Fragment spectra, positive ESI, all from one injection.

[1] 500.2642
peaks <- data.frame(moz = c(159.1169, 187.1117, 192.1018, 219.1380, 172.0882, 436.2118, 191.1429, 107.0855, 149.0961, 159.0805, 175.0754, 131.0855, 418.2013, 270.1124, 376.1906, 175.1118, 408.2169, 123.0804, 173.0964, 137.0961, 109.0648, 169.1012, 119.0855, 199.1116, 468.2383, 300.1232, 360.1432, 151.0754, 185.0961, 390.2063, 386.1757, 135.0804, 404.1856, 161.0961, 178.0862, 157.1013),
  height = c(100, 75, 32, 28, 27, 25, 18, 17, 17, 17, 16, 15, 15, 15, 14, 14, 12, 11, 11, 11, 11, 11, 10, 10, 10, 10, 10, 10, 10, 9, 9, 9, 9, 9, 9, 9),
  ann = c("C12H15+", "C13H15O+", "C11H14NO2+", "C14H19O2+", "C12H12O+•", "C26H30NO5+ loss of C2H8O2", "C13H19O+", "C8H11+", "C10H13O+", "C11H11O+", "C11H11O2+", "C10H11+", "C26H28NO4+ loss of C2H10O3", "C16H16NO3+", NA, "C12H15O+", "C25H30NO4+ loss of C3H8O3", "C8H11O+", "C12H13O+", "C9H13O+", "C7H9O+", "C13H13+", "C9H11+", "C14H15O+", "C27H34NO6+ loss of CH4O", "C17H18NO4+", NA, "C9H11O2+", "C13H13O+", "C25H28NO3+", "C25H24NO3+", "C9H11O+", "C25H26NO4+ loss of C3H12O3", "C11H13O+", "C10H12NO2+", "C12H13+"))
Call: Composition C28H38NO7+; not identified further. Eluted at 6.5 min.

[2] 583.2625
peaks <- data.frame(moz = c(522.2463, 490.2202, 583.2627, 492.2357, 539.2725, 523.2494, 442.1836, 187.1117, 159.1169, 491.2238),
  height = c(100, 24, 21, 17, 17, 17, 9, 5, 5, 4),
  ann = c("C28H37NNaO7+ loss of CH3NO2", "C27H33NNaO6+ loss of C2H7NO3", "C29H40N2NaO9+ precursor", "C27H35NNaO6+ loss of C2H5NO3", "C28H40N2NaO7+ loss of CO2", NA, "C22H29NNaO7+", "C13H15O+", "C12H15+", NA))
Call: Level 3: C29H40N2O9 | [M+Na]+ | Geldanamycin or isomer | COc1c(O)cc2c(O)c1C=C(C)CC(OC)C(O)C(C)C=C(C)C(OC(N)=O)C(OC)C=CC=C(C)C(=O)N2. Eluted at 6.5 min.

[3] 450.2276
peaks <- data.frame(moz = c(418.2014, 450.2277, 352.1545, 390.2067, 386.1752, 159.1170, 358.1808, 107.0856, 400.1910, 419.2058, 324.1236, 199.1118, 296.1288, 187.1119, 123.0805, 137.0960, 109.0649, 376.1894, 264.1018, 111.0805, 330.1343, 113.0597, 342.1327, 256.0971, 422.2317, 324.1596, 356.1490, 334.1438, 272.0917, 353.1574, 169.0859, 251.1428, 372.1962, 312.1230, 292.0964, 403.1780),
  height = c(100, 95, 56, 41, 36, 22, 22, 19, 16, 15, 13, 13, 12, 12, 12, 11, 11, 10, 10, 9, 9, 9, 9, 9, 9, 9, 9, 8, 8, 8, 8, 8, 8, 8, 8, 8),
  ann = c("C26H28NO4+ loss of CH4O", "C27H32NO5+ precursor", "C21H22NO4+ loss of C6H10O", "C25H28NO3+ loss of C2H4O2", "C25H24NO3+ loss of C2H8O2", "C12H15+", "C24H24NO2+ loss of C3H8O3", "C8H11+", "C26H26NO3+ loss of CH6O2", NA, "C19H18NO4+", "C14H15O+", "C18H18NO3+", "C13H15O+", "C8H11O+", "C9H13O+", "C7H9O+", NA, "C17H14NO2+", "C7H11O+", "C18H20NO5+", "C6H9O2+", NA, "C15H14NO3+", "C26H32NO4+ loss of CO", "C20H22NO3+", "C20H22NO5+ loss of C7H10", "C21H20NO3+", "C15H14NO4+", NA, "C9H13O3+", "C18H19O+", "C25H26NO2+ loss of C2H6O3", "C18H18NO4+", "C18H14NO3+", NA))
Call: Tentative composition C27H32NO5+. Eluted at 6.5 min.

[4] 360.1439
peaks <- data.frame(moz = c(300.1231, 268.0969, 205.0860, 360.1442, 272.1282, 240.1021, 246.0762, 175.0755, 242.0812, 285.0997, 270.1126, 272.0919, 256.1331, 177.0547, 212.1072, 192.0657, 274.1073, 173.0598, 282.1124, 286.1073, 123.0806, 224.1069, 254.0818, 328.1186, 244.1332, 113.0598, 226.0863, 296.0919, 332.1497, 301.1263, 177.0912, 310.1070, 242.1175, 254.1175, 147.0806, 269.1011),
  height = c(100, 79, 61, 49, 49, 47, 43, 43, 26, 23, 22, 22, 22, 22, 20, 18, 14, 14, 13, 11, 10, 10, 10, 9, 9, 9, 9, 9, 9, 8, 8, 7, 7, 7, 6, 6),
  ann = c("C17H18NO4+ loss of C2H4O2", "C16H14NO3+ loss of C3H8O3", "C12H13O3+", "C19H22NO6+ precursor", "C16H18NO3+ loss of C3H4O3", "C15H14NO2+", "C13H12NO4+", "C11H11O2+", "C14H12NO3+", "C16H15NO4+•", "C16H16NO3+ loss of C3H6O3", "C15H14NO4+ loss of C4H8O2", "C16H18NO2+", "C10H9O3+", "C14H14NO+", "C10H10NO3+", "C15H16NO4+ loss of C4H6O2", "C11H9O2+", "C17H16NO3+ loss of C2H6O3", "C16H16NO4+ loss of C3H6O2", "C8H11O+", "C15H14NO+", "C15H12NO3+", "C18H18NO5+ loss of CH4O", "C15H18NO2+", "C6H9O2+", "C14H12NO2+", "C17H14NO4+ loss of C2H8O2", "C18H22NO5+ loss of CO", NA, "C11H13O2+", "C18H16NO4+ loss of CH6O2", "C15H16NO2+", "C16H16NO2+", "C10H11O+", NA))
Call: Composition C19H22NO6+; not identified further. Eluted at 6.5 min.

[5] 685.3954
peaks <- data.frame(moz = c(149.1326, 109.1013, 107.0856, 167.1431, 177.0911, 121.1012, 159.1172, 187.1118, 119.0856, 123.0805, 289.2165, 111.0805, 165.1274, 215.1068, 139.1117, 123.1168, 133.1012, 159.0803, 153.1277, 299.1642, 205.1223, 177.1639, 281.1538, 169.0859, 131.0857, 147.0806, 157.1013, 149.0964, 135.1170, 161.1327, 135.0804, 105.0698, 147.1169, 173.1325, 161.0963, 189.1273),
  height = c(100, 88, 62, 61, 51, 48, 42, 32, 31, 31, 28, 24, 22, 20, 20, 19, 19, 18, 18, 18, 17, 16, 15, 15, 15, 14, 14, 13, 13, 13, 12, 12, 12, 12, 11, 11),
  ann = c("C11H17+", "C8H13+", "C8H11+", "C11H19O+", "C11H13O2+", "C9H13+", "C12H15+", "C13H15O+", "C9H11+", "C8H11O+", "C19H29O2+", "C7H11O+", "C11H17O+", "C14H15O2+", "C9H15O+", "C9H15+", "C10H13+", "C11H11O+", "C10H17O+", "C19H23O3+", "C13H17O2+", "C13H21+", "C19H21O2+", "C9H13O3+", "C10H11+", "C10H11O+", "C12H13+", "C10H13O+", "C10H15+", "C12H17+", "C9H11O+", "C8H9+", "C11H15+", "C13H17+", "C11H13O+", "C13H17O+"))
Call: Composition C39H57O10+; not identified further. This ion alone may not settle the call. Eluted at 6.5 min.

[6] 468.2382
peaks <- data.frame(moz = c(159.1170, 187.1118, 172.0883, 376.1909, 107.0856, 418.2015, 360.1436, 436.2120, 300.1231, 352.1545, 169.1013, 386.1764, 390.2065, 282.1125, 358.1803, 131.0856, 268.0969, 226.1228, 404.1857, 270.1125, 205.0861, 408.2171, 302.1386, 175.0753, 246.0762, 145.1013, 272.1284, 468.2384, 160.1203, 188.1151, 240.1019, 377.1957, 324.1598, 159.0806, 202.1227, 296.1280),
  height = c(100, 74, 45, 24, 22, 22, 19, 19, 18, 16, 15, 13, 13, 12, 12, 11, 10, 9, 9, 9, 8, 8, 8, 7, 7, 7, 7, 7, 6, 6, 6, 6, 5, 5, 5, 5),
  ann = c("C12H15+", "C13H15O+", "C12H12O+•", "C24H26NO3+ loss of C3H8O3", "C8H11+", "C26H28NO4+ loss of CH6O2", "C19H22NO6+", "C26H30NO5+ loss of CH4O", "C17H18NO4+", "C21H22NO4+", "C13H13+", "C25H24NO3+ loss of C2H10O3", "C25H28NO3+ loss of C2H6O3", "C17H16NO3+", "C24H24NO2+", "C10H11+", "C16H14NO3+", "C15H16NO+", "C25H26NO4+ loss of C2H8O2", "C16H16NO3+", "C12H13O3+", "C25H30NO4+ loss of C2H4O2", "C17H20NO4+", "C11H11O2+", "C13H12NO4+", "C11H13+", "C16H18NO3+", "C27H34NO6+ precursor", NA, NA, "C15H14NO2+", NA, "C20H22NO3+", "C11H11O+", "C13H16NO+", "C18H18NO3+"))
Call: Composition C27H34NO6+; not identified further. Eluted at 6.6 min.
Ranked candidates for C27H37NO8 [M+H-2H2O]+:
  COC1CCC=C(C)C(=O)NC2=CC(=O)C(=O)C(=C2O)C2OC(C(C)C=C(C)C1O)C(OC)CC2C 0.15
  something else 0.85

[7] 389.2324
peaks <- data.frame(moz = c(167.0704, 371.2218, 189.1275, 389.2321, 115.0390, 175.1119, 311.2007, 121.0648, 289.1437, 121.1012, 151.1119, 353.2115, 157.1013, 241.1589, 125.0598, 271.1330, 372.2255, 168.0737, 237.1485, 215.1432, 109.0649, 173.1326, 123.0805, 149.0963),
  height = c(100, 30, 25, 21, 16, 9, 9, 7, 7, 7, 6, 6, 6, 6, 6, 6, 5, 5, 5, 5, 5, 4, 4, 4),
  ann = c("C9H11O3+", "C23H31O4+ loss of H2O", "C13H17O+", "C23H33O5+ precursor", "C5H7O3+", "C12H15O+", "C21H27O2+ loss of C2H6O3", "C8H9O+", "C17H21O4+", "C9H13+", "C10H15O+", "C23H29O3+ loss of 2 H2O", "C12H13+", "C17H21O+", "C7H9O2+", "C17H19O3+", NA, NA, "C14H21O3+", "C15H19O+", "C7H9O+", "C13H17+", "C8H11O+", "C10H13O+"))
Call: Composition C23H33O5+; not identified further. Eluted at 6.7 min.

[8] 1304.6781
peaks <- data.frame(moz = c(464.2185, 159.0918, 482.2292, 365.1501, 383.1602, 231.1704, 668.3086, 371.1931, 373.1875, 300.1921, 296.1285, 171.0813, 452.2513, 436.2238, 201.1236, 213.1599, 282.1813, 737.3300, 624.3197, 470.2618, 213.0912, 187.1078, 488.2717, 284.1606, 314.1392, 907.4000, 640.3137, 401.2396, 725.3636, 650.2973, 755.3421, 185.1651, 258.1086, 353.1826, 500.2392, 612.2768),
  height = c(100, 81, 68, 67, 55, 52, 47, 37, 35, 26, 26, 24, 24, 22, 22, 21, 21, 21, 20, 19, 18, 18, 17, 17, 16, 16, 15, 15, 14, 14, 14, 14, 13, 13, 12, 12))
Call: No confident match or formula. Eluted at 6.7 min.

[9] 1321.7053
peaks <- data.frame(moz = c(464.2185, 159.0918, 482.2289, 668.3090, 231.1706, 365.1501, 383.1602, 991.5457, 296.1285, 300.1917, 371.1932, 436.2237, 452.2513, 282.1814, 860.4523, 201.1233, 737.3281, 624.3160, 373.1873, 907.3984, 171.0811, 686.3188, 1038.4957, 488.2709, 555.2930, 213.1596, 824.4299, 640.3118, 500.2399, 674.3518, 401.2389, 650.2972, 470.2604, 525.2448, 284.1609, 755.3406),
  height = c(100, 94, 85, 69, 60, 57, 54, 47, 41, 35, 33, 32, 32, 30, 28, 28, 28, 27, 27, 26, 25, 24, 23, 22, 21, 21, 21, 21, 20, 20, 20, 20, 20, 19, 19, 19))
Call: Unknown. Eluted at 6.7 min.

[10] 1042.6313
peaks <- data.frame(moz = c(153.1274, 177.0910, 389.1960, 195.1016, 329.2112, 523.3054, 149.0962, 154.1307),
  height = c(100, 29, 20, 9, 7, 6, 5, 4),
  ann = c("C10H17O+", "C11H13O2+", "C22H29O6+", "C11H15O3+", "C21H29O3+", NA, "C10H13O+", NA))
Call: Putatively Elaiophylin (C54H88O18, [M+NH4]+): CCC1C(C)OC(O)(C(C)C(O)C(C)C2OC(=O)C=CC=CC(C)C(C(C)C(O)C(C)C3(O)CC(OC4CC(O)C(O)C(C)O4)C(CC)C(C)O3)OC(=O)C=CC=CC2C)CC1OC1CC(O)C(O)C(C)O1. Eluted at 6.9 min.

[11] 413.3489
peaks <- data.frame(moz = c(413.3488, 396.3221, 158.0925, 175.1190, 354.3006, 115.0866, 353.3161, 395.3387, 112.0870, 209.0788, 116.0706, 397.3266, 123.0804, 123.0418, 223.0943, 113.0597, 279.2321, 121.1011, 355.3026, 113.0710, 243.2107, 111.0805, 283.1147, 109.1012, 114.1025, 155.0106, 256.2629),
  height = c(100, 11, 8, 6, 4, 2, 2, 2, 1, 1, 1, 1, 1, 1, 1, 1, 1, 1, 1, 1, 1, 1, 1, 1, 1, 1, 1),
  ann = c("C22H45N4O3+ precursor", "C22H42N3O3+ loss of NH3", "C6H12N3O2+", "C6H15N4O2+", "C21H40NO3+ loss of CH5N3", "C5H11N2O+", "C21H41N2O2+ loss of CH4N2O", "C22H43N4O2+ loss of H2O", "C5H10N3+", NA, "C5H10NO2+", NA, "C8H11O+", NA, NA, "C6H9O2+", "C18H31O2+", "C9H13+", NA, "C5H9N2O+", NA, "C7H11O+", NA, "C8H13+", "C5H12N3+", NA, "C16H34NO+"))
Call: C22H45N4O3+; most likely C22H44N4O3 as [M+H]+. No structure assigned. Eluted at 6.9 min.
Ranked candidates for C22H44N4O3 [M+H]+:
  C16:0 N-Acyl Arginine, CCCCCCCCCCCCCCCC(=O)NC(CCCN=C(N)N)C(=O)O 0.16
  something else 0.84

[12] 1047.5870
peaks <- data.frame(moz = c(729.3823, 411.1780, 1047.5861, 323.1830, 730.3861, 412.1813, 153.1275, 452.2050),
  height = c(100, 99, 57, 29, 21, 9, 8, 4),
  ann = c("C38H58NaO12+", "C22H28NaO6+", "C54H88NaO18+ precursor", "C16H28NaO5+", NA, NA, NA, NA))
Call: C54H88O18, seen as [M+Na]+. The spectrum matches Elaiophylin, C1(C)C=CC=CC(=O)OC(C(C)C(O)C(C)C2(O)CC(OC3CC(O)C(O)C(C)O3)C(CC)C(C)O2)C(C)C=CC=CC(=O)OC1C(C)C(O)C(C)C1(O)CC(OC2CC(O)C(O)C(C)O2)C(CC)C(C)O1 (MSI level 2). Eluted at 6.9 min.

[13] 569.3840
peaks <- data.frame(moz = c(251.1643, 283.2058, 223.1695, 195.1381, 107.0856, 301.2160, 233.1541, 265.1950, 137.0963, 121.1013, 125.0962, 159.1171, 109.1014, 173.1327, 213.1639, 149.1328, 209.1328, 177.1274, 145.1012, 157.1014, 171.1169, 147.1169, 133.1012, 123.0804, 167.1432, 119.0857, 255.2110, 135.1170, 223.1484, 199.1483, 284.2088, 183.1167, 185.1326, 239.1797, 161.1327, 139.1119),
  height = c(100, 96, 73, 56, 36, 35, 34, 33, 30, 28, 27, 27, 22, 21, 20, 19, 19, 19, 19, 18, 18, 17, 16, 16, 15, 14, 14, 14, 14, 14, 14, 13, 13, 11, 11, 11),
  ann = c("C15H23O3+", "C20H27O+", "C14H23O2+", "C12H19O2+", "C8H11+", "C20H29O2+", "C15H21O2+", "C20H25+", "C9H13O+", "C9H13+", "C8H13O+", "C12H15+", "C8H13+", "C13H17+", "C16H21+", "C11H17+", "C16H17+", "C12H17O+", "C11H13+", "C12H13+", "C13H15+", "C11H15+", "C10H13+", "C8H11O+", "C11H19O+", "C9H11+", "C19H27+", "C10H15+", "C17H19+", "C15H19+", NA, "C14H15+", "C14H17+", "C18H23+", "C12H17+", "C9H15O+"))
Call: Tentative composition C35H53O6+. Eluted at 7.0 min.

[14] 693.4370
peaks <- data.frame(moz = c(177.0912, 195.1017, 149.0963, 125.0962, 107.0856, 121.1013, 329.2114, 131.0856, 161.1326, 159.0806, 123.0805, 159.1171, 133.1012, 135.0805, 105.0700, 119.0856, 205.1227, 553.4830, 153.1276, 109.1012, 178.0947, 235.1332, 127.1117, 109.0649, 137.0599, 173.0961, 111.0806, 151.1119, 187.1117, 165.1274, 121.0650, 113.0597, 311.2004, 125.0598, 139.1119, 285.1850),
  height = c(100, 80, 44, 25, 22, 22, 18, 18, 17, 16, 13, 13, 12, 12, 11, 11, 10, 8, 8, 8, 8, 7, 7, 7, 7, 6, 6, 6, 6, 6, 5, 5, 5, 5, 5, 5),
  ann = c("C11H13O2+", "C11H15O3+", "C10H13O+", "C8H13O+", "C8H11+", "C9H13+", "C21H29O3+", "C10H11+", "C12H17+", "C11H11O+", "C8H11O+", "C12H15+", "C10H13+", "C9H11O+", "C8H9+", "C9H11+", "C13H17O2+", NA, "C10H17O+", "C8H13+", NA, "C14H19O3+", "C8H15O+", "C7H9O+", "C8H9O2+", "C12H13O+", "C7H11O+", "C10H15O+", "C13H15O+", "C11H17O+", "C8H9O+", "C6H9O2+", "C21H27O2+", "C7H9O2+", "C9H15O+", "C19H25O2+"))
Call: Composition C42H61O8+; not identified further. Eluted at 7.1 min.

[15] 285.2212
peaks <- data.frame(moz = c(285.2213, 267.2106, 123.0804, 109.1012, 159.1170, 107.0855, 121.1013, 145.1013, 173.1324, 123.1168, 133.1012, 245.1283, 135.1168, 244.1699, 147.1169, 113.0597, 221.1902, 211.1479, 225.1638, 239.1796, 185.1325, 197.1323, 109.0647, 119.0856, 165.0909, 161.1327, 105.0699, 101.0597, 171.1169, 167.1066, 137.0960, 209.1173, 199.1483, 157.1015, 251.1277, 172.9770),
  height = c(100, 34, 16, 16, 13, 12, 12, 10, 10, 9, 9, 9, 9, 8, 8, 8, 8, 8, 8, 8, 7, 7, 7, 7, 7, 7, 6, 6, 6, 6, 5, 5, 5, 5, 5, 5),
  ann = c("C20H29O+ precursor", "C20H27+ loss of H2O", "C8H11O+", "C8H13+", "C12H15+", "C8H11+", "C9H13+", "C11H13+", "C13H17+", "C9H15+", "C10H13+", NA, "C10H15+", NA, "C11H15+", NA, "C15H25O+ loss of C5H4", "C16H19+ loss of C4H10O", "C17H21+ loss of C3H8O", "C18H23+ loss of C2H6O", "C14H17+", "C15H17+ loss of C5H12O", "C7H9O+", "C9H11+", NA, "C12H17+", "C8H9+", NA, "C13H15+", NA, "C9H13O+", NA, "C15H19+ loss of C5H10O", "C12H13+", NA, NA))
Call: Composition C20H29O+; not identified further. Eluted at 7.3 min.

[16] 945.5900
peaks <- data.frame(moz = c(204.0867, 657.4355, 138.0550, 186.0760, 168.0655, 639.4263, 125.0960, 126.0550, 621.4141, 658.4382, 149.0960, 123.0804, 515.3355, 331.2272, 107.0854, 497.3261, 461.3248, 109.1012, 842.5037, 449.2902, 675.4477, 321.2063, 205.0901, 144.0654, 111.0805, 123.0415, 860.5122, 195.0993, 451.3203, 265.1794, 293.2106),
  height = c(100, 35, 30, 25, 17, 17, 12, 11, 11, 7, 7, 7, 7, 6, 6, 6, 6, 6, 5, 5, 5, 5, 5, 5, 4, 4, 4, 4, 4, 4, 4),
  ann = c("C8H14NO5+", NA, "C7H8NO2+", "C8H12NO4+", "C8H10NO3+", NA, "C8H13O+", "C6H8NO2+", NA, NA, "C10H13O+", "C8H11O+", "C31H47O6+", "C21H31O3+", "C8H11+", "C31H45O5+", NA, "C8H13+", "C47H72NO12+", "C26H41O6+", "C39H63O9+", "C19H29O4+", NA, "C6H10NO3+", "C7H11O+", NA, NA, NA, "C30H43O3+", "C16H25O3+", "C18H29O3+"))
Call: C48H85N2O16+; most likely C48H81NO16 as [M+NH4]+. No structure assigned. Eluted at 7.3 min.

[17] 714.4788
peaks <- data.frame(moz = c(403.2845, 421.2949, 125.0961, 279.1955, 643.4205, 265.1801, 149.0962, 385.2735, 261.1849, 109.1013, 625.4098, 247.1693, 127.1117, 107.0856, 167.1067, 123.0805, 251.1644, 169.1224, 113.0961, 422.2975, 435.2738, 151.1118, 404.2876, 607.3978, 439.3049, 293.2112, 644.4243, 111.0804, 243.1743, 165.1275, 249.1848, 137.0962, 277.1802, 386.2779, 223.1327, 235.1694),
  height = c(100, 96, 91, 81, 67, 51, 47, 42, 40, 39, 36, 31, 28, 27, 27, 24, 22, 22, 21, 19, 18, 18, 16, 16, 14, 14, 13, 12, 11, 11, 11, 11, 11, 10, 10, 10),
  ann = c("C25H39O4+", "C25H41O5+", "C8H13O+", "C17H27O3+", "C38H59O8+ loss of H9NO3", "C16H25O3+", "C10H13O+", "C25H37O3+", "C17H25O2+", "C8H13+", "C38H57O7+ loss of H11NO4", "C16H23O2+", "C8H15O+", "C8H11+", "C10H15O2+", "C8H11O+", "C15H23O3+", "C10H17O2+", "C7H13O+", NA, "C25H39O6+", "C10H15O+", NA, NA, "C25H43O6+", "C18H29O3+", NA, "C7H11O+", "C17H23O+", "C11H17O+", "C16H25O2+", "C9H13O+", "C17H25O3+", NA, "C13H19O3+", "C15H23O2+"))
Call: C38H68NO11+; most likely C38H64O11 as [M+NH4]+. No structure assigned. Eluted at 7.3 min.

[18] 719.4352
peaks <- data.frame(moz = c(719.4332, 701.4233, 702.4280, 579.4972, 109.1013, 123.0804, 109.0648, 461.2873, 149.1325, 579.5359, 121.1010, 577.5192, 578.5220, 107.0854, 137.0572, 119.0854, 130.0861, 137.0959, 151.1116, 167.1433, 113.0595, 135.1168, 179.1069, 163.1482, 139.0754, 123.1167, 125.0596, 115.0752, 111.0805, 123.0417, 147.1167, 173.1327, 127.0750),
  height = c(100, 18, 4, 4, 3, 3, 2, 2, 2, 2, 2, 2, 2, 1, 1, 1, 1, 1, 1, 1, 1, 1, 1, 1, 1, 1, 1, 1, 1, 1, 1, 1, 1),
  ann = c("C38H64NaO11+ precursor", "C38H62NaO10+ loss of H2O", NA, NA, "C8H13+", "C8H11O+", "C7H9O+", "C25H42NaO6+", "C11H17+", NA, "C9H13+", NA, NA, "C8H11+", "C6H10NaO2+", "C9H11+", NA, "C9H13O+", "C10H15O+", "C11H19O+", "C6H9O2+", "C10H15+", "C11H15O2+", "C12H19+", "C8H11O2+", "C9H15+", "C7H9O2+", "C6H11O2+", "C7H11O+", "C5H8NaO2+", "C11H15+", "C13H17+", "C7H11O2+"))
Call: C38H64NaO11+; most likely C38H64O11 as [M+Na]+. No structure assigned. This ion alone may not settle the call. Eluted at 7.3 min.

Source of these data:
Source: Streptomyces sp.
MS platform: Q Exactive
Sample metadata: medium: ISP-2 agar; time: 14 days; method: C18 reversed phase, positive mode DDA, Q Exactive; extract: methanol; material: culture extract
Project: 100 actinobacteria strains in ISP-2 media
Keywords: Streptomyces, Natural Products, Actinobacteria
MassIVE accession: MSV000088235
